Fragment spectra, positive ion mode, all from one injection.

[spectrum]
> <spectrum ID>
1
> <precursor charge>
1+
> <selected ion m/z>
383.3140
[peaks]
(95.085, 26) <C7H11+> | (109.101, 20) <C8H13+> | (121.101, 18) <C9H13+> | (135.117, 20) <C10H15+> | (247.241, 32) <C18H31+> | (265.252, 37) <C18H33O+> |
(275.236, 21) | (293.247, 47) <C19H33O2+ (C4H10O2 lost)> | (311.257, 68) <C19H35O3+ (C4H8O lost)> | (329.268, 100) <C19H37O4+ (C4H6 lost)>
-> Composition C23H43O4+; not identified further. Estimated probability 0.98. tR 2061 s.

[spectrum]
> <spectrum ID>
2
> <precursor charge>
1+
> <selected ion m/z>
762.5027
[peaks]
(91.054, 10) <C7H7+> | (93.070, 10) <C7H9+> | (95.085, 11) <C7H11+> | (121.101, 12) <C9H13+> | (131.085, 11) <C10H11+> | (184.073, 31) <C5H15NO4P+> |
(237.221, 12) <C16H29O+> | (311.257, 10) <C19H35O3+> | (399.252, 10) <C25H35O4+> | (621.486, 100) <C41H65O4+>
-> Composition C43H73NO8P+; not identified further. Class: Glycerophospholipids. Estimated probability 1.00. tR 2873 s.

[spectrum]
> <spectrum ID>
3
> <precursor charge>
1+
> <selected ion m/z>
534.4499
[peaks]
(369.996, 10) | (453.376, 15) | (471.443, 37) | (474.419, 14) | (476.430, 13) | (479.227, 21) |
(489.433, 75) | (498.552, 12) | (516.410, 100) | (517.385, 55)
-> No confident match or formula. tR 2887 s.

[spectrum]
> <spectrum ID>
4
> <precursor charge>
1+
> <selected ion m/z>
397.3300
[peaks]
(95.085, 34) <C7H11+> | (109.101, 28) <C8H13+> | (135.117, 23) <C10H15+> | (261.257, 32) <C19H33+> | (279.268, 41) <C19H35O+> | (289.252, 29) |
(307.262, 64) <C20H35O2+ (C4H10O2 lost)> | (325.273, 58) <C20H37O3+ (C4H8O lost)> | (343.283, 100) <C20H39O4+ (C4H6 lost)> | (397.332, 49) <precursor>
-> Composition C24H45O4+; not identified further. Estimated probability 0.95. tR 2299 s.
Ranked candidates for C24H44O4 [M+H]+: 1,6-dioxacyclohexacosane-7,26-dione, O=C1CCCCCCCCCCCCCCCCCCC(=O)OCCCCO1 (11%); other (89%)

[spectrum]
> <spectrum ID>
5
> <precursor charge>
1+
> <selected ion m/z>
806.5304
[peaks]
(91.054, 6) <C7H7+> | (109.065, 6) <C7H9O+> | (117.069, 9) <C9H9+> | (119.085, 6) <C9H11+> | (131.085, 11) <C10H11+> | (143.085, 11) <C11H11+> |
(145.101, 6) <C11H13+> | (184.073, 100) <C5H15NO4P+> | (341.304, 9) <C21H41O3+> | (665.511, 31) <C43H69O5+>
-> Composition C45H77NO9P+; not identified further. Estimated probability 0.92. tR 2596 s.

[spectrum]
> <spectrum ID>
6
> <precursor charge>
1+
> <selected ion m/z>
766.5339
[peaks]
(95.085, 14) <C7H11+> | (117.070, 13) <C9H9+> | (131.085, 19) <C10H11+> | (145.101, 14) <C11H13+> | (201.163, 25) <C15H21+> | (267.210, 14) <C20H27+> |
(285.220, 12) <C20H29O+> | (341.246, 17) <C23H33O2+> | (341.304, 100) <C21H41O3+> | (625.518, 56) <C41H69O4+>
-> Composition C43H77NO8P+; not identified further. Estimated probability 1.00. tR 2719 s.

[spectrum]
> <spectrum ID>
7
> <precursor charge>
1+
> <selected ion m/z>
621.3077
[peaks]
(215.142, 7) <C15H19O+> | (223.051, 10) <C11H12O3P+> | (271.205, 13) <C19H27O+> | (279.114, 12) <C15H20O3P+> | (335.176, 8) <C19H28O3P+> | (377.090, 4) <C15H23O7P2+> |
(433.153, 27) <C19H31O7P2+> | (453.122, 10) <C21H27O7P2+> | (509.184, 20) <C25H35O7P2+> | (621.309, 100) <precursor>
-> Ion C33H51O7P2+, likely [M+H]+ of C33H50O7P2; structure open. Estimated probability 0.96. tR 2179 s.
Ranked candidates for C33H50O7P2 [M+H]+: CC(C)(C)c1ccc(OP2OCC3(CO2)COP(=O)(Oc2ccc(C(C)(C)C)cc2C(C)(C)C)OC3)c(C(C)(C)C)c1 (30%); CC(C)(C)c1ccc(OP2(=O)OCC3(CO2)COP(=O)(c2ccc(C(C)(C)C)cc2C(C)(C)C)OC3)c(C(C)(C)C)c1 (in silico) (4%); other (66%)

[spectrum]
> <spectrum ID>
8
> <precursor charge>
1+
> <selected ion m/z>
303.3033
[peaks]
(93.070, 10) <C7H9+> | (95.085, 17) <C7H11+> | (107.085, 15) <C8H11+> | (109.101, 14) <C8H13+> | (121.101, 31) <C9H13+> | (135.117, 43) <C10H15+> |
(149.132, 31) <C11H17+> | (163.148, 18) <C12H19+> | (177.163, 12) <C13H21+> | (303.304, 100) <precursor>
-> Composition C22H39+; not identified further. Estimated probability 1.00. tR 2212 s.
Ranked candidates for C22H38 [M+H]+: CCC=CCC=CCC=CCC=CCCCCCCCCC (in silico) (11%); other (89%)

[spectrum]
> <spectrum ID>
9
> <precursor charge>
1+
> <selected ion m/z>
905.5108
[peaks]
(265.008, 4) <C6H11NaO8P+> | (283.018, 100) <C6H13NaO9P+> | (623.502, 14) | (645.484, 18)
-> [M+Na]+ of PI 38:6, C47H79O13P. Estimated probability 0.98. tR 2569 s.

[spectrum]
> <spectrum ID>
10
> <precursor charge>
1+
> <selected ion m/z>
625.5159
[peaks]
(91.054, 33) <C7H7+> | (93.070, 28) <C7H9+> | (95.085, 58) <C7H11+> | (105.070, 29) <C8H9+> | (109.101, 34) <C8H13+> | (119.085, 38) <C9H11+> |
(121.101, 34) <C9H13+> | (135.116, 33) <C10H15+> | (339.288, 100) <C21H39O3+> | (625.516, 40) <precursor>
-> Ion C41H69O4+, likely [M+H-H2O]+ of C41H70O5; structure open. Estimated probability 0.98. tR 2759 s.

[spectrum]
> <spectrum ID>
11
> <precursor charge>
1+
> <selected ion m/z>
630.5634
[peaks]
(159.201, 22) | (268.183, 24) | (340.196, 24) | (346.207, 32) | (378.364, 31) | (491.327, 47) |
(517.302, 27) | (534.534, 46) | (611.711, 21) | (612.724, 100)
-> Not annotated. tR 2898 s.

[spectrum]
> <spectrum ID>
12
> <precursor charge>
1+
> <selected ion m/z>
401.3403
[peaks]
(95.085, 7) <C7H11+> | (175.111, 10) <C12H15O+> | (217.158, 6) <C15H21O+> | (257.189, 7) <C18H25O+> | (271.205, 7) <C19H27O+> | (329.283, 6) <C23H37O+ (C4H8O lost)> |
(355.336, 8) <C26H43+ (CH2O2 lost)> | (365.320, 21) <C27H41+ (2 H2O lost)> | (383.330, 89) <C27H43O+ (H2O lost)> | (401.340, 100) <precursor>
-> Composition C27H45O2+; not identified further. Estimated probability 1.00. tR 2060 s.

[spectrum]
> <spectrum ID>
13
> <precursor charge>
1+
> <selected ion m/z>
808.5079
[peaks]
(91.054, 10) <C7H7+> | (93.070, 7) <C7H9+> | (95.085, 7) <C7H11+> | (105.069, 5) <C8H9+> | (109.101, 6) <C8H13+> | (119.085, 6) <C9H11+> |
(184.073, 100) | (313.273, 18) <C19H37O3+> | (623.501, 52) | (808.515, 15) <precursor>
-> [M+H]+ of PS 38:6, C44H74NO10P (rule-based lipid annotation). tR 2674 s.

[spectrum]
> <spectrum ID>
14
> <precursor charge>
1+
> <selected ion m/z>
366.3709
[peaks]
(95.085, 72) <C7H11+> | (97.101, 100) <C7H13+> | (109.101, 62) <C8H13+> | (111.117, 57) <C8H15+> | (114.091, 58) <C6H12NO+> | (121.101, 56) <C9H13+> |
(135.117, 74) <C10H15+> | (149.132, 63) <C11H17+> | (331.336, 57) <C24H43+ (H2O + NH3 lost)> | (366.372, 73) <precursor>
-> Ion C24H48NO+, likely [M+H]+ of C24H47NO; structure open. Estimated probability 0.94. tR 2749 s.

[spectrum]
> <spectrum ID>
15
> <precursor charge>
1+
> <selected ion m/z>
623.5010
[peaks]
(91.054, 63) <C7H7+> | (93.070, 52) <C7H9+> | (95.085, 92) <C7H11+> | (105.070, 50) <C8H9+> | (109.101, 54) <C8H13+> | (117.070, 46) <C9H9+> |
(119.085, 51) <C9H11+> | (131.085, 59) <C10H11+> | (145.101, 36) <C11H13+> | (623.502, 100) <precursor>
-> Ion C41H67O4+, likely [M+H-H2O]+ of C41H68O5; structure open. Class: Glycerolipids. Estimated probability 0.96. tR 2561 s.

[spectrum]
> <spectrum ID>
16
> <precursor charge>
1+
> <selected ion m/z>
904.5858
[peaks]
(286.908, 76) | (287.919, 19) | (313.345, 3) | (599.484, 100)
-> Unassigned. tR 2662 s.

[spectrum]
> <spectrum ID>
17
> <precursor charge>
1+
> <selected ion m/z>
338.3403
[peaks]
(95.085, 14) | (97.101, 21) <C7H13+> | (111.117, 15) <C8H15+> | (114.091, 14) <C6H12NO+> | (128.107, 13) <C7H14NO+> | (135.117, 16) <C10H15+> |
(149.132, 15) <C11H17+> | (303.304, 39) <C22H39+ (H2O + NH3 lost)> | (321.314, 40) <C22H41O+ (NH3 lost)> | (338.341, 100) <precursor>
-> C22H43NO, seen as [M+H]+: FA 22:1 amide. The chain is known only by its carbons and double bonds. tR 2192 s.

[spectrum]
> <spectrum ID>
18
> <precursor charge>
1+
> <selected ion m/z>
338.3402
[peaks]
(95.085, 18) <C7H11+> | (97.101, 27) <C7H13+> | (100.112, 17) <C6H14N+> | (111.117, 19) <C8H15+> | (114.091, 17) <C6H12NO+> | (135.117, 19) <C10H15+> |
(149.132, 17) <C11H17+> | (303.304, 34) <C22H39+ (H2O + NH3 lost)> | (321.314, 27) <C22H41O+ (NH3 lost)> | (338.341, 100) <precursor>
-> Ion C22H44NO+, likely [M+H]+ of C22H43NO; structure open. Class: Fatty Acyls. Estimated probability 0.96. tR 2256 s.

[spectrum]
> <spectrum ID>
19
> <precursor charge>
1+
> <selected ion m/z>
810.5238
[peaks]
(91.054, 3) | (109.101, 4) <C8H13+> | (119.085, 5) <C9H11+> | (121.101, 3) | (184.073, 100) <C5H15NO4P+> | (207.997, 6) |
(339.289, 22) <C21H39O3+> | (625.516, 19) | (712.447, 11) <C42H65O7P+•>
-> Ion C44H77NO10P+, likely [M+H]+ of C44H76NO10P; structure open. Estimated probability 0.92. tR 2831 s.

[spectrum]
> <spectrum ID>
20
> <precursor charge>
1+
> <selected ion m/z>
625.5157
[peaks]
(91.054, 41) <C7H7+> | (93.070, 31) <C7H9+> | (95.085, 74) <C7H11+> | (105.070, 32) <C8H9+> | (109.101, 46) <C8H13+> | (119.085, 47) <C9H11+> |
(121.101, 37) <C9H13+> | (133.101, 31) <C10H13+> | (339.288, 100) <C21H39O3+> | (625.517, 50) <precursor>
-> Ion C41H69O4+, likely [M+H-H2O]+ of C41H70O5; structure open. Estimated probability 0.98. tR 2698 s.

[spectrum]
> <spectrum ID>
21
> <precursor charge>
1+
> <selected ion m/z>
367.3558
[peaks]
(95.085, 26) <C7H11+> | (97.101, 17) <C7H13+> | (103.075, 6) <C5H11O2+> | (109.101, 19) <C8H13+> | (111.117, 11) <C8H15+> | (123.117, 13) <C9H15+> |
(137.132, 6) <C10H17+> | (295.299, 10) <C20H39O+ (C4H8O lost)> | (313.309, 100) <C20H41O2+ (C4H6 lost)> | (367.356, 90) <precursor>
-> Composition C24H47O2+; not identified further. Class: Fatty Acyls. Estimated probability 0.92. tR 2912 s.

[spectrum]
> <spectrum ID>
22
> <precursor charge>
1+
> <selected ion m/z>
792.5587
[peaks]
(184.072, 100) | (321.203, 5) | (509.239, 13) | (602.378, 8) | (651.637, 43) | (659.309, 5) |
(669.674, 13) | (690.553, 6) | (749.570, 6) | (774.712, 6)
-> No annotation. tR 2882 s.

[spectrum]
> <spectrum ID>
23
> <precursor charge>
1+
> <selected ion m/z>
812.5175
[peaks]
(91.054, 73) <C7H7+> | (93.070, 46) <C7H9+> | (95.085, 50) <C7H11+> | (105.070, 63) <C8H9+> | (117.070, 42) <C9H9+> | (119.085, 71) <C9H11+> |
(131.085, 55) <C10H11+> | (133.101, 52) <C10H13+> | (385.272, 100) <C25H37O3+> | (671.501, 90) <C45H67O4+>
-> Composition C47H75NO8P+; not identified further. Estimated probability 1.00. tR 2917 s.

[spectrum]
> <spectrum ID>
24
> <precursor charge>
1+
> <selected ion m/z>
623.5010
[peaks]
(91.054, 52) <C7H7+> | (93.070, 33) <C7H9+> | (95.085, 74) <C7H11+> | (105.070, 37) <C8H9+> | (109.101, 43) <C8H13+> | (119.085, 48) <C9H11+> |
(121.101, 33) <C9H13+> | (133.101, 47) <C10H13+> | (337.272, 100) <C21H37O3+> | (623.501, 68) <precursor>
-> Ion C41H67O4+, likely [M+H-H2O]+ of C41H68O5; structure open. Estimated probability 0.92. tR 2401 s.

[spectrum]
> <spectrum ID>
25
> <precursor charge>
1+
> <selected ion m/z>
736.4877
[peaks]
(91.054, 42) <C7H7+> | (93.070, 31) <C7H9+> | (95.085, 56) <C7H11+> | (105.070, 28) <C8H9+> | (109.101, 36) <C8H13+> | (117.070, 24) <C9H9+> |
(119.085, 29) <C9H11+> | (131.085, 37) <C10H11+> | (184.073, 100) <C5H15NO4P+> | (595.470, 47) <C39H63O4+>
-> Composition C41H71NO8P+; not identified further. Class: Glycerophospholipids. Estimated probability 1.00. tR 2828 s.

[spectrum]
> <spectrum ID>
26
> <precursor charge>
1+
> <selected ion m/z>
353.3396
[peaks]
(95.085, 44) <C7H11+> | (97.101, 24) <C7H13+> | (103.075, 13) <C5H11O2+> | (109.101, 33) <C8H13+> | (111.117, 16) <C8H15+> | (123.116, 19) <C9H15+> |
(135.116, 8) <C10H15+> | (281.283, 9) <C19H37O+ (C4H8O lost)> | (299.294, 100) <C19H39O2+ (C4H6 lost)> | (353.339, 47) <precursor>
-> Tentative composition C23H45O2+. Estimated probability 0.88. tR 2668 s.

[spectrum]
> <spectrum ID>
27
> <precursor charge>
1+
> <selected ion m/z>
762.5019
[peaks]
(91.054, 16) <C7H7+> | (95.085, 19) <C7H11+> | (105.070, 17) <C8H9+> | (117.070, 15) <C9H9+> | (119.085, 16) <C9H11+> | (131.085, 19) <C10H11+> |
(142.122, 25) <C8H16NO+> | (184.073, 100) <C5H15NO4P+> | (313.273, 40) <C19H37O3+> | (621.486, 50) <C41H65O4+>
-> Composition C43H73NO8P+; not identified further. Estimated probability 0.96. tR 2154 s.

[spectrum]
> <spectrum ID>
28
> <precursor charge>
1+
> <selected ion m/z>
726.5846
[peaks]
(252.268, 19) <C17H34N+> | (264.268, 100) <C18H34N+> | (282.279, 11) <C18H36NO+> | (300.289, 3) | (534.524, 3) | (546.524, 11) <C36H68NO2+> |
(548.540, 5) <C36H70NO2+>
-> Head-group and chain ions give hexosylceramide: HexCer 18:1;O2/18:1, C42H79NO8, [M+H]+. tR 2820 s.

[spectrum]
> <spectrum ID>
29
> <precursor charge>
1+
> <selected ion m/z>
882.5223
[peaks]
(91.054, 51) <C7H7+> | (93.070, 35) <C7H9+> | (105.070, 33) <C8H9+> | (119.085, 32) <C9H11+> | (131.085, 34) <C10H11+> | (145.100, 27) <C11H13+> |
(207.997, 43) | (697.514, 100) | (795.482, 84) | (824.491, 64)
-> Fragments are those of a phosphatidylserine. Mass fits PS 44:11, C50H76NO10P, as [M+H]+. tR 2539 s.

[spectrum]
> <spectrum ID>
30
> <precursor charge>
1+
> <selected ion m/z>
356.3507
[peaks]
(95.085, 11) <C7H11+> | (97.101, 5) <C7H13+> | (109.101, 8) <C8H13+> | (111.116, 3) | (123.116, 3) | (128.953, 5) |
(286.009, 7) | (338.340, 21) <C22H44NO+ (H2O lost)> | (339.324, 100) <C22H43O2+ (NH3 lost)> | (356.351, 21) <precursor>
-> Tentative: Arachidoyl Ethanolamide (C22H45NO2, [M+H]+), CCCCCCCCCCCCCCCCCCCC(=O)NCCO, or a close isomer. Shorthand NAE 20:0. Branching and double-bond position are not determined by this spectrum. tR 2090 s.

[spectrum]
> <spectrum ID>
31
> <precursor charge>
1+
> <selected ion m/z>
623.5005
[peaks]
(91.054, 17) <C7H7+> | (93.070, 13) <C7H9+> | (95.085, 25) <C7H11+> | (105.070, 11) <C8H9+> | (109.101, 19) <C8H13+> | (117.070, 12) <C9H9+> |
(119.085, 15) <C9H11+> | (131.085, 17) <C10H11+> | (145.101, 11) <C11H13+> | (623.501, 100) <precursor>
-> Ion C41H67O4+, likely [M+H-H2O]+ of C41H68O5; structure open. Class: Glycerolipids. Estimated probability 0.96. tR 2760 s.

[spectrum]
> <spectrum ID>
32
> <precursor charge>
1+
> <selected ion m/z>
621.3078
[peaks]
(215.143, 7) <C15H19O+> | (223.052, 9) <C11H12O3P+> | (271.205, 13) <C19H27O+> | (279.114, 12) <C15H20O3P+> | (335.177, 8) <C19H28O3P+> | (377.091, 5) <C15H23O7P2+> |
(433.153, 30) <C19H31O7P2+> | (453.122, 9) <C21H27O7P2+> | (509.185, 18) <C25H35O7P2+> | (621.310, 100) <precursor>
-> Ion C33H51O7P2+, likely [M+H]+ of C33H50O7P2; structure open. Estimated probability 0.95. tR 2117 s.
Ranked candidates for C33H50O7P2 [M+H]+: CC(C)(C)c1ccc(OP2OCC3(CO2)COP(=O)(Oc2ccc(C(C)(C)C)cc2C(C)(C)C)OC3)c(C(C)(C)C)c1 (30%); CC(C)(C)c1ccc(OP2(=O)OCC3(CO2)COP(=O)(c2ccc(C(C)(C)C)cc2C(C)(C)C)OC3)c(C(C)(C)C)c1 (in silico) (4%); other (66%)

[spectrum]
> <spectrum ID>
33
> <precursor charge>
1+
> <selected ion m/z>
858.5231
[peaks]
(93.069, 6) <C7H9+> | (110.021, 6) <C3H5NNaO2+> | (119.085, 5) <C9H11+> | (120.966, 21) | (131.085, 5) <C10H11+> | (184.073, 6) |
(207.997, 100) <C3H8NNaO6P+> | (651.530, 17) | (673.515, 39) | (771.484, 6)
-> Ion C46H78NNaO10P+, likely [M+Na]+ of C46H78NO10P; structure open. Estimated probability 0.96. tR 2534 s.

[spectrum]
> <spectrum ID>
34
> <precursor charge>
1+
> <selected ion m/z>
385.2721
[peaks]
(91.054, 56) <C7H7+> | (93.070, 60) <C7H9+> | (95.085, 39) <C7H11+> | (105.070, 48) <C8H9+> | (107.085, 38) <C8H11+> | (119.085, 52) <C9H11+> |
(131.085, 43) <C10H11+> | (133.101, 34) <C10H13+> | (145.101, 32) <C11H13+> | (385.273, 100) <precursor>
-> Composition C25H37O3+; not identified further. Estimated probability 1.00. tR 2086 s.

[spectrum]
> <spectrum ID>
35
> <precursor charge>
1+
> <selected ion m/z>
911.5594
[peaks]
(157.101, 19) <C12H13+> | (185.132, 20) <C14H17+> | (199.148, 21) <C15H19+> | (213.163, 20) <C16H21+> | (269.225, 31) <C20H29+> | (293.226, 42) <C22H29+> |
(311.237, 72) <C22H31O+> | (341.304, 100) <C21H41O3+> | (367.262, 81) <C25H35O2+> | (651.533, 18)
-> Ion C49H84O13P+, likely [M+H]+ of C49H83O13P; structure open. Class: Glycerophospholipids. Estimated probability 0.90. tR 2933 s.

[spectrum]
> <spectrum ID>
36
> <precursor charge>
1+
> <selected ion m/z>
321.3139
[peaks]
(95.085, 10) <C7H11+> | (97.101, 13) <C7H13+> | (109.101, 9) <C8H13+> | (111.117, 8) <C8H15+> | (121.101, 4) <C9H13+> | (123.117, 7) <C9H15+> |
(135.116, 6) <C10H15+> | (149.132, 5) <C11H17+> | (303.304, 19) <C22H39+ (H2O lost)> | (321.314, 100) <precursor>
-> Level 3: related to the [M+H-H2O]+ ion of Lactobacillic acid, CCCCCCC1CC1CCCCCCCCCC(=O)O, with +C3H6 (+42.0470 Da). Ion formula C22H41O+. tR 2201 s.

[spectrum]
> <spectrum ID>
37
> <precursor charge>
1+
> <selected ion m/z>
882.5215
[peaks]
(91.054, 59) <C7H7+> | (93.070, 48) <C7H9+> | (105.070, 45) <C8H9+> | (117.069, 42) <C9H9+> | (119.085, 64) <C9H11+> | (131.085, 63) <C10H11+> |
(133.101, 37) <C10H13+> | (145.101, 38) <C11H13+> | (697.515, 100) | (795.479, 54)
-> Level 3: PS 44:11 | C50H76NO10P | [M+H]+. tR 2408 s.

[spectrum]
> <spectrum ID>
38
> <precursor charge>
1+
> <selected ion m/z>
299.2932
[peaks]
(95.085, 39) <C7H11+> | (97.101, 36) <C7H13+> | (103.075, 88) <C5H11O2+> | (109.101, 23) <C8H13+> | (117.091, 38) <C6H13O2+> | (121.101, 24) <C9H13+> |
(135.117, 28) <C10H15+> | (139.111, 24) <C9H15O+> | (149.132, 22) <C11H17+> | (299.293, 100) <precursor>
-> Ion C19H39O2+, likely [M+H]+ of C19H38O2; structure open. Estimated probability 0.99. tR 2674 s.
Ranked candidates for C19H38O2 [M+H]+: Methyl stearate, CCCCCCCCCCCCCCCCCC(=O)OC (47%); FA 19:0, CCCCCCCCCCCCCCCCCCC(=O)O (3%); other (50%)

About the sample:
Source: Mus musculus
Acquired on: LTQ Orbitrap Velos
Preparation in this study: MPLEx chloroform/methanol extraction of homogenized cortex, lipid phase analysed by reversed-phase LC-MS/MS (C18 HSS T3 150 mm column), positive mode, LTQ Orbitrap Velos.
Material: brain cortex
Treatment: wild-type West Nile virus
Strain: C57BL/6J
Method: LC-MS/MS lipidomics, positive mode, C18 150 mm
Time: 4 days
Extract: MPLEx chloroform/methanol, lipid phase
Project: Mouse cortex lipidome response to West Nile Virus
